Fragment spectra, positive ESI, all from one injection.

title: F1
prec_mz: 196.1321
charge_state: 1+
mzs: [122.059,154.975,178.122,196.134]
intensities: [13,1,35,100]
Ion formula C11H18NO2+; adduct and structure open. (p = 1.00). RT 11.7 min.
Peaks: 196.134: C11H18NO2+ (precursor); 178.122: C11H16NO+; 122.059: C7H8NO+

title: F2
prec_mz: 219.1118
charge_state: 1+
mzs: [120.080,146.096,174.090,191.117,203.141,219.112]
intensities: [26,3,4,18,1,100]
Ion C12H15N2O2+, likely [M+H]+ of C12H14N2O2; structure open. (p = 0.80). RT 11.9 min.
Peaks: 219.112: C12H15N2O2+ (precursor); 191.117: C11H15N2O+; 174.090: C11H12NO+; 146.096: C10H12N+; 120.080: C8H10N+
Possible structures for C12H14N2O2 [M+H]+ (probability): Cyclo(L-Phe-Ala), CC1NC(=O)C(Cc2ccccc2)NC1=O: 0.48; none of these: 0.52

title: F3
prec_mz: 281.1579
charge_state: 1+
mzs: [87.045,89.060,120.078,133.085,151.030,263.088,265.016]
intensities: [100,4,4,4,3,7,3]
Ion C12H25O7+, likely [M+H]+ of C12H24O7; structure open. (p = 0.97). RT 12.1 min.
Peaks: 133.085: C6H13O3+; 87.045: C4H7O2+
Possible structures for C12H24O7 [M+H]+ (probability): CC(=O)OCCOCCOCCOCCOCCO (in silico): 0.20; none of these: 0.80

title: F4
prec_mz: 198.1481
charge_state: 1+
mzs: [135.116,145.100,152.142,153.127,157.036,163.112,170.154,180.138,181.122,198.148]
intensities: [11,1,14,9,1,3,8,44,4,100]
Ion formula C11H20NO2+; adduct and structure open. (p = 1.00). RT 14.4 min.
Peaks: 198.148: C11H20NO2+ (precursor); 181.122: C11H17O2+; 180.138: C11H18NO+; 170.154: C10H20NO+; 163.112: C11H15O+; 153.127: C10H17O+; 152.142: C10H18N+; 135.116: C10H15+
Possible structures for C11H19NO2 [M+H]+ (probability): azacyclododecane-2,12-dione, O=C1CCCCCCCCCC(=O)N1: 0.15; none of these: 0.85

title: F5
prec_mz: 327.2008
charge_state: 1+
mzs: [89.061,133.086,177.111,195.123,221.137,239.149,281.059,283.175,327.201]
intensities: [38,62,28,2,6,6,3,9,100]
Ion formula C14H31O8+; adduct and structure open. Class: Organooxygen compounds. (p = 1.00). RT 11.4 min.
Peaks: 327.201: C14H31O8+ (precursor); 283.175: C12H27O7+; 239.149: C10H23O6+; 221.137: C10H21O5+; 177.111: C8H17O4+; 133.086: C6H13O3+; 89.061: C4H9O2+

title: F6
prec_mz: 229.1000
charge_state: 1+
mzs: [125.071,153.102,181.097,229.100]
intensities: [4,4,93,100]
Ion C10H17N2O2S+, likely [M+H]+ of C10H16N2O2S; structure open. Class: Carboxylic acids and derivatives. (p = 0.97). RT 11.6 min.
Peaks: 229.100: C10H17N2O2S+ (precursor); 181.097: C9H13N2O2+
Possible structures for C10H16N2O2S [M+H]+ (probability): cyclo(methionylpropyl), CSCCC1NC(=O)C2CCCN2C1=O: 0.47; none of these: 0.53

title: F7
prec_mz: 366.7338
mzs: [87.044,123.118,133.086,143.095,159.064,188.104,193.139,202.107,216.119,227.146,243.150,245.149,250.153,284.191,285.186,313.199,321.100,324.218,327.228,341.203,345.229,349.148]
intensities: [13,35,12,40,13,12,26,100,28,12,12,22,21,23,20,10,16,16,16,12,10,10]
No annotation. RT 13.8 min.

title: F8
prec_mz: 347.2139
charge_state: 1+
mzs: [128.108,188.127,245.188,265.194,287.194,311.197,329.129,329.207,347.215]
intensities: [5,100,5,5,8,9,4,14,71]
Ion C16H31N2O6+, likely [M+H]+ of C16H30N2O6; structure open. Class: Carboxylic acids and derivatives. (p = 0.99). RT 11.4 min.
Peaks: 347.215: C16H31N2O6+ (precursor); 329.207: C16H29N2O5+; 311.197: C16H27N2O4+; 245.188: C12H25N2O3+; 188.127: C9H18NO3+; 128.108: C7H14NO+

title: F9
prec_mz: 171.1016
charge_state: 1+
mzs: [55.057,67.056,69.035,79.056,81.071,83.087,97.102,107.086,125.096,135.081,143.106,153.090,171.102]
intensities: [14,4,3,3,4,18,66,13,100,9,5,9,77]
Ion formula C9H15O3+; adduct and structure open. (p = 0.98). RT 13.7 min.
Peaks: 171.102: C9H15O3+ (precursor); 153.090: C9H13O2+; 143.106: C8H15O2+; 135.081: C9H11O+; 125.096: C8H13O+; 107.086: C8H11+; 97.102: C7H13+; 83.087: C6H11+

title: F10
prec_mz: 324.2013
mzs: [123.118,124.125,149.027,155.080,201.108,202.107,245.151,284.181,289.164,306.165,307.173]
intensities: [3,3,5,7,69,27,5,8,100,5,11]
No annotation. RT 14.0 min.

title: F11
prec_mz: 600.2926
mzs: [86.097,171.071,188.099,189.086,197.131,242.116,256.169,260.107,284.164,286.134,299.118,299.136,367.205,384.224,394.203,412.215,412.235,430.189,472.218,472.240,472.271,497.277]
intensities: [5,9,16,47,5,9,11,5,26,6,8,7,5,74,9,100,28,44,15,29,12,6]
Not annotated. RT 10.4 min.

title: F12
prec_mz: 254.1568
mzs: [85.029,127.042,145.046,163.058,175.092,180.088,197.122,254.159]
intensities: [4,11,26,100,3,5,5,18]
Unassigned. RT 11.0 min.

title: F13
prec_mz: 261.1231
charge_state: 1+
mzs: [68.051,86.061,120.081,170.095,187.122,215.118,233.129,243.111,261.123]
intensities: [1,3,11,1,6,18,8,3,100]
Ion formula C14H17N2O3+; adduct and structure open. Class: Carboxylic acids and derivatives. (p = 1.00). RT 11.8 min.
Peaks: 261.123: C14H17N2O3+ (precursor); 233.129: C13H17N2O2+; 215.118: C13H15N2O+; 187.122: C12H15N2+; 170.095: C12H12N+; 120.081: C8H10N+; 86.061: C4H8NO+

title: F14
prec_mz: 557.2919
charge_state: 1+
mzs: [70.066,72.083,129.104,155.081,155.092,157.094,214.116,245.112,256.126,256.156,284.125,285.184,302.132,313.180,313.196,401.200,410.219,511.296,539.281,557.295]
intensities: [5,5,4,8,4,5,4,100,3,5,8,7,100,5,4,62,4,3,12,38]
Ion C24H41N6O9+, likely [M+H]+ of C24H40N6O9; structure open. Class: Polypeptides. (p = 0.94). RT 10.8 min.
Peaks: 557.295: C24H41N6O9+ (precursor); 539.281: C24H39N6O8+; 284.125: C12H18N3O5+; 155.092: C6H11N4O+; 155.081: C7H11N2O2+; 70.066: C4H8N+
Possible structures for C24H40N6O9 [M+H]+ (probability): CC(C)C(NC(=O)CN)C(=O)NC(C(=O)NCC(=O)N1CCCC1C(=O)NC(CCC(=O)O)C(=O)O)C(C)C (in silico): 0.13; CC(C)C(N)C(=O)NCC(=O)NC(C(=O)NCC(=O)N1CCCC1C(=O)NC(CCC(=O)O)C(=O)O)C(C)C (in silico): 0.04; none of these: 0.83

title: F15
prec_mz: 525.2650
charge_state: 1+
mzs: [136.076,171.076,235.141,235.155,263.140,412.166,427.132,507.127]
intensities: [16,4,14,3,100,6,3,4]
Ion formula C28H37N4O6+; adduct and structure open. Class: Carboxylic acids and derivatives. (p = 1.00). RT 11.6 min.
Peaks: 412.166: C25H22N3O3+; 263.140: C14H19N2O3+; 235.141: C8H19N4O4+; 171.076: C7H11N2O3+; 136.076: C8H10NO+

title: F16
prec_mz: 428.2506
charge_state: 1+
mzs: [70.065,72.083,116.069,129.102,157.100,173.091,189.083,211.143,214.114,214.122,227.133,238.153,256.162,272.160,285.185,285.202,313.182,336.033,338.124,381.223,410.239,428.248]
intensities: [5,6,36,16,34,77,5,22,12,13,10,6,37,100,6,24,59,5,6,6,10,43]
Ion C19H34N5O6+, likely [M+H]+ of C19H33N5O6; structure open. Class: Polypeptides. (p = 0.96). RT 11.0 min.
Peaks: 428.248: C19H34N5O6+ (precursor); 410.239: C19H32N5O5+; 272.160: C12H22N3O4+; 256.162: C7H22N5O5+; 238.153: C12H20N3O2+; 227.133: C6H19N4O5+; 214.122: C14H16NO+; 211.143: C11H19N2O2+; 157.100: C12H13+; 129.102: C6H13N2O+; 70.065: C4H8N+
Possible structures for C19H33N5O6 [M+H]+ (probability): CC(C)C(N)C(=O)NCC(=O)NC(C(=O)NCC(=O)N1CCCC1C(=O)O)C(C)C (in silico): 0.10; none of these: 0.90

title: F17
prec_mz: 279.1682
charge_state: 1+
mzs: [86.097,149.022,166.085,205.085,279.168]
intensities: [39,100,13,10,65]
Ion C15H23N2O3+, likely [M+H]+ of C15H22N2O3; structure open. Class: Carboxylic acids and derivatives. (p = 0.94). RT 11.9 min.
Peaks: 279.168: C15H23N2O3+ (precursor); 205.085: C12H13O3+; 166.085: C9H12NO2+; 149.022: C8H5O3+; 86.097: C5H12N+
Possible structures for C15H22N2O3 [M+H]+ (probability): H-Leu-Phe-OH, CC(C)CC(N)C(=O)NC(Cc1ccccc1)C(=O)O: 0.05; H-Phe-Leu-OH, CC(C)CC(NC(=O)C(N)Cc1ccccc1)C(=O)O: 0.05; none of these: 0.90

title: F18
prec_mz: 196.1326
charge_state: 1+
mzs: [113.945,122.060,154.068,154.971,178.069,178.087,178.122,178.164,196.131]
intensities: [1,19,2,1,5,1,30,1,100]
Ion formula C11H18NO2+; adduct and structure open. (p = 0.99). RT 12.6 min.
Peaks: 196.131: C11H18NO2+ (precursor); 178.122: C11H16NO+; 122.060: C7H8NO+

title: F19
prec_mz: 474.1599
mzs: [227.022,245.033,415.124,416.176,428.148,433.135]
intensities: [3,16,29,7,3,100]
No confident match or formula. RT 13.7 min.

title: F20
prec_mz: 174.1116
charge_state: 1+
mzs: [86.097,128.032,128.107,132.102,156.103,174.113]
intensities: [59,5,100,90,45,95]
Ion formula C8H16NO3+; adduct and structure open. Class: Carboxylic acids and derivatives. (p = 1.00). RT 11.8 min.
Peaks: 174.113: C8H16NO3+ (precursor); 156.103: C8H14NO2+; 132.102: C6H14NO2+; 128.107: C7H14NO+; 86.097: C5H12N+

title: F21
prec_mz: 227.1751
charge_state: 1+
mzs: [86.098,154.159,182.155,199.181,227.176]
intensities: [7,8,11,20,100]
Ion formula C12H23N2O2+; adduct and structure open. Class: Carboxylic acids and derivatives. Possibly formed in the source. (p = 1.00). RT 14.3 min.
Peaks: 227.176: C12H23N2O2+ (precursor); 199.181: C11H23N2O+; 182.155: C11H20NO+; 154.159: C10H20N+

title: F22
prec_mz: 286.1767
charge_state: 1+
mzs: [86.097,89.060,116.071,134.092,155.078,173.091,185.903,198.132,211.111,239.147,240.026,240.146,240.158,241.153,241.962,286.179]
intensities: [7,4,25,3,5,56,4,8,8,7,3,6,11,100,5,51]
Ion C13H24N3O4+, likely [M+H]+ of C13H23N3O4; structure open. (p = 0.95). RT 10.1 min.
Peaks: 286.179: C13H24N3O4+ (precursor); 241.153: C12H21N2O3+; 173.091: C7H13N2O3+; 116.071: C5H10NO2+; 86.097: C5H12N+
Possible structures for C13H23N3O4 [M+H]+ (probability): Ile-Gly-Pro, CCC(C)C(N)C(=O)NCC(=O)N1CCCC1C(=O)O: 0.09; CC(C)CC(N)C(=O)NCC(=O)N1CCCC1C(=O)O: 0.06; none of these: 0.85

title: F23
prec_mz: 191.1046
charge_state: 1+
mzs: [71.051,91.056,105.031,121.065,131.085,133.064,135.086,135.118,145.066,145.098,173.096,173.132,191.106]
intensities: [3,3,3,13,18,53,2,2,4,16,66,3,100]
Ion formula C12H15O2+; adduct and structure open. (p = 1.00). RT 14.1 min.
Peaks: 191.106: C12H15O2+ (precursor); 173.096: C12H13O+; 145.066: C10H9O+; 133.064: C9H9O+; 131.085: C10H11+; 121.065: C8H9O+

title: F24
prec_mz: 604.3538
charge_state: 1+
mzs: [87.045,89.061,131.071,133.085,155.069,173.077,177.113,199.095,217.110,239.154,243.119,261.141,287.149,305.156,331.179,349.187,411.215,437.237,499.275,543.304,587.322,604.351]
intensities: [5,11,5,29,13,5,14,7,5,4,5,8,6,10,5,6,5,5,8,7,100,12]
Ion C26H54NO14+, likely [M+NH4]+ of C26H50O14; structure open. (p = 0.94). RT 13.0 min.
Peaks: 604.351: C26H54NO14+ (precursor); 587.322: C26H51O14+; 543.304: C24H47O13+; 499.275: C22H43O12+; 305.156: C21H21O2+; 287.149: C14H23O6+; 199.095: C10H15O4+; 177.113: C8H17O4+; 155.069: C8H11O3+; 133.085: C6H13O3+; 131.071: C6H11O3+; 87.045: C4H7O2+

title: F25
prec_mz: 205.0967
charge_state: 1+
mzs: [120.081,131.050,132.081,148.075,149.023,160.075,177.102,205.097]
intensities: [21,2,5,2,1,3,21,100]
Ion C11H13N2O2+, likely [M+H]+ of C11H12N2O2; structure open. Class: Carboxylic acids and derivatives. (p = 0.86). RT 10.7 min.
Peaks: 205.097: C11H13N2O2+ (precursor); 177.102: C10H13N2O+; 160.075: C10H10NO+; 148.075: C9H10NO+; 132.081: C9H10N+; 131.050: C9H7O+; 120.081: C8H10N+
Possible structures for C11H12N2O2 [M+H]+ (probability): O=C1CNC(=O)C(Cc2ccccc2)N1: 0.08; N-(2-oxo-4-phenylpyrrolidin-3-yl)formamide, O=CNC1C(=O)NCC1c1ccccc1: 0.03; none of these: 0.89

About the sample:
Instrument: TripleTOF 5600
Run type: pooled QC
Method: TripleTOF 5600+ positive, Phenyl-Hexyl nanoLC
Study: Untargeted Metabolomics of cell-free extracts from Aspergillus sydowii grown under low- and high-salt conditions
